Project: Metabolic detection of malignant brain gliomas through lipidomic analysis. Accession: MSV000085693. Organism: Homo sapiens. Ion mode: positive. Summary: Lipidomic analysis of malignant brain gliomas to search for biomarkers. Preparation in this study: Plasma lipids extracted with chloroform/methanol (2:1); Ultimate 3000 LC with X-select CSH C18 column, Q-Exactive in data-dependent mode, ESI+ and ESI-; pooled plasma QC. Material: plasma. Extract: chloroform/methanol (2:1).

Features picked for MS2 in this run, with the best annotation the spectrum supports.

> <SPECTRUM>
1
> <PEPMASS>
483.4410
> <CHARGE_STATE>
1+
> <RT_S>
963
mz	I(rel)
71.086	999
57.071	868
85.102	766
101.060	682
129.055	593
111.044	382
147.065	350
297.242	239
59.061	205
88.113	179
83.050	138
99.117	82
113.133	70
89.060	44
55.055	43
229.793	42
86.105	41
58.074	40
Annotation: Likely formula C30H58O4 ([M+H]+, ion C30H59O4+). Likely class: Fatty Acyls. (p = 0.98).
Candidates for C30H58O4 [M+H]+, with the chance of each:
- bis(10-methylundecyl) hexanedioate, CC(C)CCCCCCCCCOC(=O)CCCCC(=O)OCCCCCCCCCC(C)C 0.24
- didodecyl hexanedioate, CCCCCCCCCCCCOC(=O)CCCCC(=O)OCCCCCCCCCCCC 0.09
- bis(2-ethyldecyl) hexanedioate, CCCCCCCCC(CC)COC(=O)CCCCC(=O)OCC(CC)CCCCCCCC 0.05
- bis(2-butyloctyl) hexanedioate, CCCCCCC(CCCC)COC(=O)CCCCC(=O)OCC(CCCC)CCCCCC 0.04
- not listed 0.58
Fragment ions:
- 55.055 C4H7+
- 57.071 C4H9+
- 71.086 C5H11+
- 83.050 C5H7O+
- 85.102 C6H13+
- 99.117 C7H15+
- 101.060 C5H9O2+
- 111.044 C6H7O2+
- 113.133 C8H17+
- 129.055 C6H9O3+
- 147.065 C6H11O4+
- 297.242 C18H33O3+

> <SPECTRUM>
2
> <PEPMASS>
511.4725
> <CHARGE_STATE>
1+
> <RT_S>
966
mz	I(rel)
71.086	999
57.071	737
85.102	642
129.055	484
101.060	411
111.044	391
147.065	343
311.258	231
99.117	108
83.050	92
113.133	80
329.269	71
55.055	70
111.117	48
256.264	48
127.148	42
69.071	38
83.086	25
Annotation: Composition C32H63O4+; not identified further. Likely class: Fatty Acyls. (p = 0.99).
Fragment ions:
- 55.055 C4H7+
- 57.071 C4H9+
- 71.086 C5H11+
- 83.050 C5H7O+
- 85.102 C6H13+
- 99.117 C7H15+
- 101.060 C5H9O2+
- 111.044 C6H7O2+
- 111.117 C8H15+
- 113.133 C8H17+
- 127.148 C9H19+
- 129.055 C6H9O3+
- 147.065 C6H11O4+
- 311.258 C19H35O3+
- 329.269 C19H37O4+

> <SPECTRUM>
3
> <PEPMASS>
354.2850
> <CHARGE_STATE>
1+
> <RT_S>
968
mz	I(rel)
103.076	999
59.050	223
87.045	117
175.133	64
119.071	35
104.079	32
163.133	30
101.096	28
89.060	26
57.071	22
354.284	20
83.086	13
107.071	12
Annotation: Likely formula C17H36O6 ([M+NH4]+, ion C17H40NO6+). Likely class: Organooxygen compounds. (p = 0.95).
Candidates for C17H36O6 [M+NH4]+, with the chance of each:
- CCCCOCCOCCOCOCCOCCOCCCC 0.42
- not listed 0.58
Fragment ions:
- 59.050 C3H7O+
- 87.045 C4H7O2+
- 103.076 C5H11O2+
- 175.133 C9H19O3+
- 354.284 precursor

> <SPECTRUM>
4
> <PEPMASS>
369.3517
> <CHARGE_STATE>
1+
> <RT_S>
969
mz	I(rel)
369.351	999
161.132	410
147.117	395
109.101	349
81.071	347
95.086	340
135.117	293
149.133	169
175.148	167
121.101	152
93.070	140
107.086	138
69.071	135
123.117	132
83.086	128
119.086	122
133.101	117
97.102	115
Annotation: Composition C27H45+; not identified further. Likely class: Steroids and steroid derivatives. May be an in-source fragment. (p = 1.00).
Fragment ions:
- 69.071 C5H9+
- 81.071 C6H9+
- 83.086 C6H11+
- 93.070 C7H9+
- 95.086 C7H11+
- 97.102 C7H13+
- 107.086 C8H11+
- 109.101 C8H13+
- 119.086 C9H11+
- 121.101 C9H13+
- 123.117 C9H15+
- 133.101 C10H13+
- 135.117 C10H15+
- 147.117 C11H15+
- 149.133 C11H17+
- 161.132 C12H17+
- 175.148 C13H19+
- 369.351 precursor

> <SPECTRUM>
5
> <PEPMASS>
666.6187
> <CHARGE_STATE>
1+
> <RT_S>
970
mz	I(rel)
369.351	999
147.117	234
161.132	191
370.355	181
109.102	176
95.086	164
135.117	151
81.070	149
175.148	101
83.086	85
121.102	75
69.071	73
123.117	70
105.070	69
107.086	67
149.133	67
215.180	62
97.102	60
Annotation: Level 3: CE 18:2 | C45H76O2 | [M+NH4]+. The chain is known only by its carbons and double bonds.
Fragment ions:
- 69.071 C5H9+
- 81.070 C6H9+
- 83.086 C6H11+
- 95.086 C7H11+
- 97.102 C7H13+
- 105.070 C8H9+
- 107.086 C8H11+
- 109.102 C8H13+
- 121.102 C9H13+
- 123.117 C9H15+
- 135.117 C10H15+
- 147.117 C11H15+
- 149.133 C11H17+
- 161.132 C12H17+
- 175.148 C13H19+
- 215.180 C16H23+
- 369.351 C27H45+

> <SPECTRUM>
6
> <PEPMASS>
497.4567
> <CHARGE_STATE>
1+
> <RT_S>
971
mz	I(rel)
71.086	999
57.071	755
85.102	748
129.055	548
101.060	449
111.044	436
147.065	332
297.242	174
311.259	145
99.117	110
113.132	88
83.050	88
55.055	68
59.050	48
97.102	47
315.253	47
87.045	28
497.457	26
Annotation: Composition C31H61O4+; not identified further. Likely class: Fatty Acyls. (p = 0.98).
Fragment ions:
- 55.055 C4H7+
- 57.071 C4H9+
- 59.050 C3H7O+
- 71.086 C5H11+
- 83.050 C5H7O+
- 85.102 C6H13+
- 97.102 C7H13+
- 99.117 C7H15+
- 101.060 C5H9O2+
- 111.044 C6H7O2+
- 113.132 C8H17+
- 129.055 C6H9O3+
- 147.065 C6H11O4+
- 297.242 C18H33O3+
- 311.259 C19H35O3+
- 315.253 C18H35O4+
- 497.457 precursor

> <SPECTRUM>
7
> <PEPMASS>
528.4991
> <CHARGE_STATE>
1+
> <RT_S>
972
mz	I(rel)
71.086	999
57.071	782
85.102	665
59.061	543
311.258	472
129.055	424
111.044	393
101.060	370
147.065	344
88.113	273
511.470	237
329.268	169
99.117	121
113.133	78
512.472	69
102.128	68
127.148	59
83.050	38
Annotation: Composition C32H66NO4+; not identified further. Likely class: Fatty Acyls. (p = 0.95).
Fragment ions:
- 57.071 C4H9+
- 71.086 C5H11+
- 85.102 C6H13+
- 99.117 C7H15+
- 101.060 C5H9O2+
- 111.044 C6H7O2+
- 113.133 C8H17+
- 127.148 C9H19+
- 129.055 C6H9O3+
- 147.065 C6H11O4+
- 329.268 C19H37O4+

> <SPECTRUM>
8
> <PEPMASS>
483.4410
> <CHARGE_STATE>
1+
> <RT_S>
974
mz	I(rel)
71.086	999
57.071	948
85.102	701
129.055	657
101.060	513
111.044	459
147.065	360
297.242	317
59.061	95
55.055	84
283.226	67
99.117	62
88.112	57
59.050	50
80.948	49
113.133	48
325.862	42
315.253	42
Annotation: Likely formula C30H58O4 ([M+H]+, ion C30H59O4+). Likely class: Fatty Acyls. (p = 0.98).
Candidates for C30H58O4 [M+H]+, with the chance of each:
- bis(10-methylundecyl) hexanedioate, CC(C)CCCCCCCCCOC(=O)CCCCC(=O)OCCCCCCCCCC(C)C 0.24
- didodecyl hexanedioate, CCCCCCCCCCCCOC(=O)CCCCC(=O)OCCCCCCCCCCCC 0.09
- bis(2-ethyldecyl) hexanedioate, CCCCCCCCC(CC)COC(=O)CCCCC(=O)OCC(CC)CCCCCCCC 0.05
- bis(2-butyloctyl) hexanedioate, CCCCCCC(CCCC)COC(=O)CCCCC(=O)OCC(CCCC)CCCCCC 0.04
- not listed 0.58
Fragment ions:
- 55.055 C4H7+
- 57.071 C4H9+
- 59.050 C3H7O+
- 71.086 C5H11+
- 85.102 C6H13+
- 99.117 C7H15+
- 101.060 C5H9O2+
- 111.044 C6H7O2+
- 113.133 C8H17+
- 129.055 C6H9O3+
- 147.065 C6H11O4+
- 283.226 C17H31O3+
- 297.242 C18H33O3+
- 315.253 C18H35O4+

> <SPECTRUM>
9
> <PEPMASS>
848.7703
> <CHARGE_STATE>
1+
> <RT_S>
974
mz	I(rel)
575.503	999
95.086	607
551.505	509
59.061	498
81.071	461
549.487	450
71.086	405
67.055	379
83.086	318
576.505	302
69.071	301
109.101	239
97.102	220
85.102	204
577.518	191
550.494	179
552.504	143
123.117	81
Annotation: Lipid: TG 50:2 (C53H98O6, [M+NH4]+).
Fragment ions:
- 67.055 C5H7+
- 69.071 C5H9+
- 71.086 C5H11+
- 81.071 C6H9+
- 83.086 C6H11+
- 85.102 C6H13+
- 95.086 C7H11+
- 97.102 C7H13+
- 109.101 C8H13+
- 123.117 C9H15+
- 549.487 C35H65O4+
- 551.505 C35H67O4+
- 552.504 C34H66NO4+
- 575.503 C37H67O4+
- 577.518 C37H69O4+

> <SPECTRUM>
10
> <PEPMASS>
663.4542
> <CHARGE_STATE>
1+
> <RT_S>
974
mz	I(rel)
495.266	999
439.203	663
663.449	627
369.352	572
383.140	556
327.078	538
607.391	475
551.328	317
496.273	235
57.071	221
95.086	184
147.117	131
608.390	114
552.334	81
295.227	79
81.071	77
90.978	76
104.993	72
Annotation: C42H63O4P, [M+H]+: Tris(2,4-di-tert-butylphenyl)phosphate or an isomer (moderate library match). CC(C)(C)c1ccc(OP(=O)(Oc2ccc(C(C)(C)C)cc2C(C)(C)C)Oc2ccc(C(C)(C)C)cc2C(C)(C)C)c(C(C)(C)C)c1. Compound class: Organic phosphoric acids and derivatives.
Fragment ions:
- 327.078 C18H16O4P+
- 383.140 C22H24O4P+
- 439.203 C26H32O4P+
- 495.266 C30H40O4P+
- 551.328 C34H48O4P+
- 607.391 C38H56O4P+ loss of C4H8
- 663.449 precursor

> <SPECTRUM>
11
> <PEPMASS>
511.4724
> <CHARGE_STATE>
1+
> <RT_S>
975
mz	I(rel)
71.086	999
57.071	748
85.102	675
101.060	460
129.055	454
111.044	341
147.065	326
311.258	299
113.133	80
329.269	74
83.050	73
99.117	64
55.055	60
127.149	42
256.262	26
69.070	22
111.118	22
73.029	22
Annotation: Composition C32H63O4+; not identified further. Likely class: Fatty Acyls. (p = 0.99).
Fragment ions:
- 55.055 C4H7+
- 57.071 C4H9+
- 71.086 C5H11+
- 83.050 C5H7O+
- 85.102 C6H13+
- 99.117 C7H15+
- 101.060 C5H9O2+
- 111.044 C6H7O2+
- 113.133 C8H17+
- 127.149 C9H19+
- 129.055 C6H9O3+
- 147.065 C6H11O4+
- 311.258 C19H35O3+
- 329.269 C19H37O4+

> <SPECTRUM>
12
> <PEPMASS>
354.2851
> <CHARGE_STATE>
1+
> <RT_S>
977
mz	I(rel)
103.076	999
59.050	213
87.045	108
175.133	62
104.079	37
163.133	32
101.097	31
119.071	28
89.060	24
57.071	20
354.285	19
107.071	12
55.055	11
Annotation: Likely formula C17H36O6 ([M+NH4]+, ion C17H40NO6+). Likely class: Organooxygen compounds. (p = 0.95).
Candidates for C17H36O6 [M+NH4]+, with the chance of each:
- CCCCOCCOCCOCOCCOCCOCCCC 0.42
- not listed 0.58
Fragment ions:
- 59.050 C3H7O+
- 87.045 C4H7O2+
- 103.076 C5H11O2+
- 175.133 C9H19O3+
- 354.285 precursor

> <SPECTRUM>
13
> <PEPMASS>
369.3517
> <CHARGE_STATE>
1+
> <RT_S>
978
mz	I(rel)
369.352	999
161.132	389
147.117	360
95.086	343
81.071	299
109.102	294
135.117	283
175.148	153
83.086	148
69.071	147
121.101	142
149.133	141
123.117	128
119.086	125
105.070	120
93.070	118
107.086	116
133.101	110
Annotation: Composition C27H45+; not identified further. Likely class: Steroids and steroid derivatives. May be an in-source fragment. (p = 1.00).
Fragment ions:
- 69.071 C5H9+
- 81.071 C6H9+
- 83.086 C6H11+
- 93.070 C7H9+
- 95.086 C7H11+
- 105.070 C8H9+
- 107.086 C8H11+
- 109.102 C8H13+
- 119.086 C9H11+
- 121.101 C9H13+
- 123.117 C9H15+
- 133.101 C10H13+
- 135.117 C10H15+
- 147.117 C11H15+
- 149.133 C11H17+
- 161.132 C12H17+
- 175.148 C13H19+
- 369.352 precursor

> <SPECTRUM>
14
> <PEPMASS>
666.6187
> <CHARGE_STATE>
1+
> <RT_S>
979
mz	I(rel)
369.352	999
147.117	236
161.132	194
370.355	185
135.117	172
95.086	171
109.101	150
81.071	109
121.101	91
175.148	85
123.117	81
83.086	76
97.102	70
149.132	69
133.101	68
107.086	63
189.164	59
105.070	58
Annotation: Lipid: CE 18:2 (C45H76O2, [M+NH4]+). The chain is known only by its carbons and double bonds.
Fragment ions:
- 81.071 C6H9+
- 83.086 C6H11+
- 95.086 C7H11+
- 97.102 C7H13+
- 105.070 C8H9+
- 107.086 C8H11+
- 109.101 C8H13+
- 121.101 C9H13+
- 123.117 C9H15+
- 133.101 C10H13+
- 135.117 C10H15+
- 147.117 C11H15+
- 149.132 C11H17+
- 161.132 C12H17+
- 175.148 C13H19+
- 189.164 C14H21+
- 369.352 C27H45+

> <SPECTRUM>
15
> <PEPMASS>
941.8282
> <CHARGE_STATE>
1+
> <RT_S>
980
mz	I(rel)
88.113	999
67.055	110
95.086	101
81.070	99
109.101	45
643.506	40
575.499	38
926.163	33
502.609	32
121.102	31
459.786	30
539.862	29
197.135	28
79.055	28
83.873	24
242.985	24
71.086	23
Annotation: Composition C59H109N2O6+; not identified further. This ion alone may not settle the call. (p = 0.91).
Fragment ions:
- 67.055 C5H7+
- 81.070 C6H9+
- 88.113 C5H14N+
- 95.086 C7H11+
- 109.101 C8H13+

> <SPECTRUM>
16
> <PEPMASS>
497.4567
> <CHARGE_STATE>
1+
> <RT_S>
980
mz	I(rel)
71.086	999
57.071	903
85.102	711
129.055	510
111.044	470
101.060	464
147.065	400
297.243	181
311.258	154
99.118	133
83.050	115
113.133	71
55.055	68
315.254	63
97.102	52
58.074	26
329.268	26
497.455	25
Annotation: Composition C31H61O4+; not identified further. Likely class: Fatty Acyls. (p = 0.98).
Fragment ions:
- 55.055 C4H7+
- 57.071 C4H9+
- 71.086 C5H11+
- 83.050 C5H7O+
- 85.102 C6H13+
- 97.102 C7H13+
- 99.118 C7H15+
- 101.060 C5H9O2+
- 111.044 C6H7O2+
- 113.133 C8H17+
- 129.055 C6H9O3+
- 147.065 C6H11O4+
- 297.243 C18H33O3+
- 311.258 C19H35O3+
- 315.254 C18H35O4+
- 497.455 precursor

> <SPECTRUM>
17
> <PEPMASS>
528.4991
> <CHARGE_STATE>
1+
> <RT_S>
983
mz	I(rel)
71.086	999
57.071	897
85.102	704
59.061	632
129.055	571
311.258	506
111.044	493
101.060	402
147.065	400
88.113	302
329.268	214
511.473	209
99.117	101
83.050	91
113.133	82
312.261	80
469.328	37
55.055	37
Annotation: Composition C32H66NO4+; not identified further. Likely class: Fatty Acyls. (p = 0.95).
Fragment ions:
- 57.071 C4H9+
- 71.086 C5H11+
- 83.050 C5H7O+
- 85.102 C6H13+
- 99.117 C7H15+
- 101.060 C5H9O2+
- 111.044 C6H7O2+
- 113.133 C8H17+
- 129.055 C6H9O3+
- 147.065 C6H11O4+
- 329.268 C19H37O4+
- 511.473 C32H63O4+ loss of NH3

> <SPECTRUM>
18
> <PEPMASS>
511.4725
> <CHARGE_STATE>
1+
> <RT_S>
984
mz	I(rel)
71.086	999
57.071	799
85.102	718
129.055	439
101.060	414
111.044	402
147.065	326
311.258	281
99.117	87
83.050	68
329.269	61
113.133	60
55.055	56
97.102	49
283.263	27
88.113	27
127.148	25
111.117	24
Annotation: Composition C32H63O4+; not identified further. Likely class: Fatty Acyls. (p = 0.99).
Fragment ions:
- 55.055 C4H7+
- 57.071 C4H9+
- 71.086 C5H11+
- 83.050 C5H7O+
- 85.102 C6H13+
- 97.102 C7H13+
- 99.117 C7H15+
- 101.060 C5H9O2+
- 111.044 C6H7O2+
- 113.133 C8H17+
- 129.055 C6H9O3+
- 147.065 C6H11O4+
- 311.258 C19H35O3+
- 329.269 C19H37O4+

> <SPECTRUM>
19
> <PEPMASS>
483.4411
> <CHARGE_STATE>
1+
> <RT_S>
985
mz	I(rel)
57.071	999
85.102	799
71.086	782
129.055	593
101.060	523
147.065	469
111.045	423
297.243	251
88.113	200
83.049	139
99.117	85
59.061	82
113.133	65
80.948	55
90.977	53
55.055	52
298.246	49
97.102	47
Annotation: Likely formula C30H58O4 ([M+H]+, ion C30H59O4+). Likely class: Fatty Acyls. (p = 0.98).
Candidates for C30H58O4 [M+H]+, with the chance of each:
- bis(10-methylundecyl) hexanedioate, CC(C)CCCCCCCCCOC(=O)CCCCC(=O)OCCCCCCCCCC(C)C 0.24
- didodecyl hexanedioate, CCCCCCCCCCCCOC(=O)CCCCC(=O)OCCCCCCCCCCCC 0.09
- bis(2-ethyldecyl) hexanedioate, CCCCCCCCC(CC)COC(=O)CCCCC(=O)OCC(CC)CCCCCCCC 0.05
- bis(2-butyloctyl) hexanedioate, CCCCCCC(CCCC)COC(=O)CCCCC(=O)OCC(CCCC)CCCCCC 0.04
- not listed 0.58
Fragment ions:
- 55.055 C4H7+
- 57.071 C4H9+
- 71.086 C5H11+
- 83.049 C5H7O+
- 85.102 C6H13+
- 97.102 C7H13+
- 99.117 C7H15+
- 101.060 C5H9O2+
- 111.045 C6H7O2+
- 113.133 C8H17+
- 129.055 C6H9O3+
- 147.065 C6H11O4+
- 297.243 C18H33O3+

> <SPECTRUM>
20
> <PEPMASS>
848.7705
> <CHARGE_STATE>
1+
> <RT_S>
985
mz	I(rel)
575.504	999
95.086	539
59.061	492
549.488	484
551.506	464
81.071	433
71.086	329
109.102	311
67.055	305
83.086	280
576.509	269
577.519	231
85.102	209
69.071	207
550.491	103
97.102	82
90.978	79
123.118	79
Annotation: Lipid: TG 50:2 (C53H98O6, [M+NH4]+). Only the total of carbons and double bonds is known.
Fragment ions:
- 67.055 C5H7+
- 69.071 C5H9+
- 71.086 C5H11+
- 81.071 C6H9+
- 83.086 C6H11+
- 85.102 C6H13+
- 95.086 C7H11+
- 97.102 C7H13+
- 109.102 C8H13+
- 123.118 C9H15+
- 549.488 C35H65O4+
- 551.506 C35H67O4+
- 575.504 C37H67O4+
- 577.519 C37H69O4+

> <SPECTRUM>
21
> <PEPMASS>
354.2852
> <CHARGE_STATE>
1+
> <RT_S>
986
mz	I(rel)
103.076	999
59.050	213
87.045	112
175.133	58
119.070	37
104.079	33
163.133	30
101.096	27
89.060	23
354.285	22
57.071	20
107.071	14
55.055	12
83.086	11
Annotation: Likely formula C17H36O6 ([M+NH4]+, ion C17H40NO6+). Likely class: Organooxygen compounds. (p = 0.95).
Candidates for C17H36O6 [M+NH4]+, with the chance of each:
- CCCCOCCOCCOCOCCOCCOCCCC 0.42
- not listed 0.58
Fragment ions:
- 59.050 C3H7O+
- 87.045 C4H7O2+
- 103.076 C5H11O2+
- 175.133 C9H19O3+
- 354.285 precursor

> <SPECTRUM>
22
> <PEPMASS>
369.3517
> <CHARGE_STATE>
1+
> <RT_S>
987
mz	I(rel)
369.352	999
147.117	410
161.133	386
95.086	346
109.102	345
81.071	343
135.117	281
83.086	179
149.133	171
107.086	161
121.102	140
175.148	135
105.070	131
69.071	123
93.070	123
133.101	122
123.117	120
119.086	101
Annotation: Composition C27H45+; not identified further. Likely class: Steroids and steroid derivatives. May be an in-source fragment. (p = 1.00).
Fragment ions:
- 69.071 C5H9+
- 81.071 C6H9+
- 83.086 C6H11+
- 93.070 C7H9+
- 95.086 C7H11+
- 105.070 C8H9+
- 107.086 C8H11+
- 109.102 C8H13+
- 119.086 C9H11+
- 121.102 C9H13+
- 123.117 C9H15+
- 133.101 C10H13+
- 135.117 C10H15+
- 147.117 C11H15+
- 149.133 C11H17+
- 161.133 C12H17+
- 175.148 C13H19+
- 369.352 precursor

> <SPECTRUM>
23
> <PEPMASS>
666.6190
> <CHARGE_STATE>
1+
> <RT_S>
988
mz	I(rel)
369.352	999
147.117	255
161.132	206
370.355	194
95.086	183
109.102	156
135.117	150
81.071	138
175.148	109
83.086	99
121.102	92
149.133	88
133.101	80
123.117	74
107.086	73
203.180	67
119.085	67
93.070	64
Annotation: Lipid: CE 18:2 (C45H76O2, [M+NH4]+). Double-bond position and branching are not determined.
Fragment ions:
- 81.071 C6H9+
- 83.086 C6H11+
- 93.070 C7H9+
- 95.086 C7H11+
- 107.086 C8H11+
- 109.102 C8H13+
- 119.085 C9H11+
- 121.102 C9H13+
- 123.117 C9H15+
- 133.101 C10H13+
- 135.117 C10H15+
- 147.117 C11H15+
- 149.133 C11H17+
- 161.132 C12H17+
- 175.148 C13H19+
- 203.180 C15H23+
- 369.352 C27H45+

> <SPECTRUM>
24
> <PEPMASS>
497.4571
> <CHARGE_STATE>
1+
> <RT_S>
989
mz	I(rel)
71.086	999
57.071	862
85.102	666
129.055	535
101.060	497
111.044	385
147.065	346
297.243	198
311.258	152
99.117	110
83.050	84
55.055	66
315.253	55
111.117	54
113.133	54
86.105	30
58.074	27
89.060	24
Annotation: Composition C31H61O4+; not identified further. Likely class: Fatty Acyls. (p = 0.99).
Fragment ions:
- 55.055 C4H7+
- 57.071 C4H9+
- 71.086 C5H11+
- 83.050 C5H7O+
- 85.102 C6H13+
- 99.117 C7H15+
- 101.060 C5H9O2+
- 111.044 C6H7O2+
- 111.117 C8H15+
- 113.133 C8H17+
- 129.055 C6H9O3+
- 147.065 C6H11O4+
- 297.243 C18H33O3+
- 311.258 C19H35O3+
- 315.253 C18H35O4+

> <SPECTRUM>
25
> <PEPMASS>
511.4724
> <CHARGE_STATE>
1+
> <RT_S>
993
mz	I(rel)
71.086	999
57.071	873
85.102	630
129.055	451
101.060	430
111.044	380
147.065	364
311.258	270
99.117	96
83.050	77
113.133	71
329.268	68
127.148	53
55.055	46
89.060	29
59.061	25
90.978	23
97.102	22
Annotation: Composition C32H63O4+; not identified further. Likely class: Fatty Acyls. (p = 0.99).
Fragment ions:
- 55.055 C4H7+
- 57.071 C4H9+
- 71.086 C5H11+
- 83.050 C5H7O+
- 85.102 C6H13+
- 99.117 C7H15+
- 101.060 C5H9O2+
- 111.044 C6H7O2+
- 113.133 C8H17+
- 127.148 C9H19+
- 129.055 C6H9O3+
- 147.065 C6H11O4+
- 311.258 C19H35O3+
- 329.268 C19H37O4+

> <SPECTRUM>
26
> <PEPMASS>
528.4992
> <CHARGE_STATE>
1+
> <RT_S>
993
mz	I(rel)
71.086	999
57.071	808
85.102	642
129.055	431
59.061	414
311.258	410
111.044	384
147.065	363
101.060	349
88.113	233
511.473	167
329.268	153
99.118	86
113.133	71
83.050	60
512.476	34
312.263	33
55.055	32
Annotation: Composition C32H66NO4+; not identified further. Likely class: Fatty Acyls. (p = 1.00).
Fragment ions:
- 57.071 C4H9+
- 71.086 C5H11+
- 83.050 C5H7O+
- 85.102 C6H13+
- 99.118 C7H15+
- 101.060 C5H9O2+
- 111.044 C6H7O2+
- 113.133 C8H17+
- 129.055 C6H9O3+
- 147.065 C6H11O4+
- 329.268 C19H37O4+
- 511.473 C32H63O4+ loss of NH3

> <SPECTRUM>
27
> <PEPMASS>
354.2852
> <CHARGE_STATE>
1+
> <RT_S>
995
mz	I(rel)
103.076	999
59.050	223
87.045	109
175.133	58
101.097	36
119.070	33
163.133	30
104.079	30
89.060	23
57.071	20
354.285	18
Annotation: Likely formula C17H36O6 ([M+NH4]+, ion C17H40NO6+). Likely class: Organooxygen compounds. (p = 0.95).
Candidates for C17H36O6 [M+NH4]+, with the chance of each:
- CCCCOCCOCCOCOCCOCCOCCCC 0.42
- not listed 0.58
Fragment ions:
- 59.050 C3H7O+
- 87.045 C4H7O2+
- 103.076 C5H11O2+
- 175.133 C9H19O3+
- 354.285 precursor

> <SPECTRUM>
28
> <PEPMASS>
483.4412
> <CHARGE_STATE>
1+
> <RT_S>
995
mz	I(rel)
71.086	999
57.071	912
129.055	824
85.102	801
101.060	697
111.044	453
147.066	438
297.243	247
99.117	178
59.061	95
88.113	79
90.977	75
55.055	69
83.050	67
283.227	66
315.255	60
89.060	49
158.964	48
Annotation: Likely formula C30H58O4 ([M+H]+, ion C30H59O4+). Likely class: Fatty Acyls. (p = 0.98).
Candidates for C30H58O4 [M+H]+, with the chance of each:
- bis(10-methylundecyl) hexanedioate, CC(C)CCCCCCCCCOC(=O)CCCCC(=O)OCCCCCCCCCC(C)C 0.24
- didodecyl hexanedioate, CCCCCCCCCCCCOC(=O)CCCCC(=O)OCCCCCCCCCCCC 0.09
- bis(2-ethyldecyl) hexanedioate, CCCCCCCCC(CC)COC(=O)CCCCC(=O)OCC(CC)CCCCCCCC 0.05
- bis(2-butyloctyl) hexanedioate, CCCCCCC(CCCC)COC(=O)CCCCC(=O)OCC(CCCC)CCCCCC 0.04
- not listed 0.58
Fragment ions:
- 55.055 C4H7+
- 57.071 C4H9+
- 71.086 C5H11+
- 83.050 C5H7O+
- 85.102 C6H13+
- 99.117 C7H15+
- 101.060 C5H9O2+
- 111.044 C6H7O2+
- 129.055 C6H9O3+
- 147.066 C6H11O4+
- 283.227 C17H31O3+
- 297.243 C18H33O3+
- 315.255 C18H35O4+

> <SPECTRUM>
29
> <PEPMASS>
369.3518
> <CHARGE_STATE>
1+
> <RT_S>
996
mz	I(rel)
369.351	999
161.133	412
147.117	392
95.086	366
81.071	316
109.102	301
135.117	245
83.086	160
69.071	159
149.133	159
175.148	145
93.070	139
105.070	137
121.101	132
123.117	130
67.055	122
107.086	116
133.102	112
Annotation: Composition C27H45+; not identified further. Likely class: Steroids and steroid derivatives. May be an in-source fragment. (p = 1.00).
Fragment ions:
- 67.055 C5H7+
- 69.071 C5H9+
- 81.071 C6H9+
- 83.086 C6H11+
- 93.070 C7H9+
- 95.086 C7H11+
- 105.070 C8H9+
- 107.086 C8H11+
- 109.102 C8H13+
- 121.101 C9H13+
- 123.117 C9H15+
- 133.102 C10H13+
- 135.117 C10H15+
- 147.117 C11H15+
- 149.133 C11H17+
- 161.133 C12H17+
- 175.148 C13H19+
- 369.351 precursor
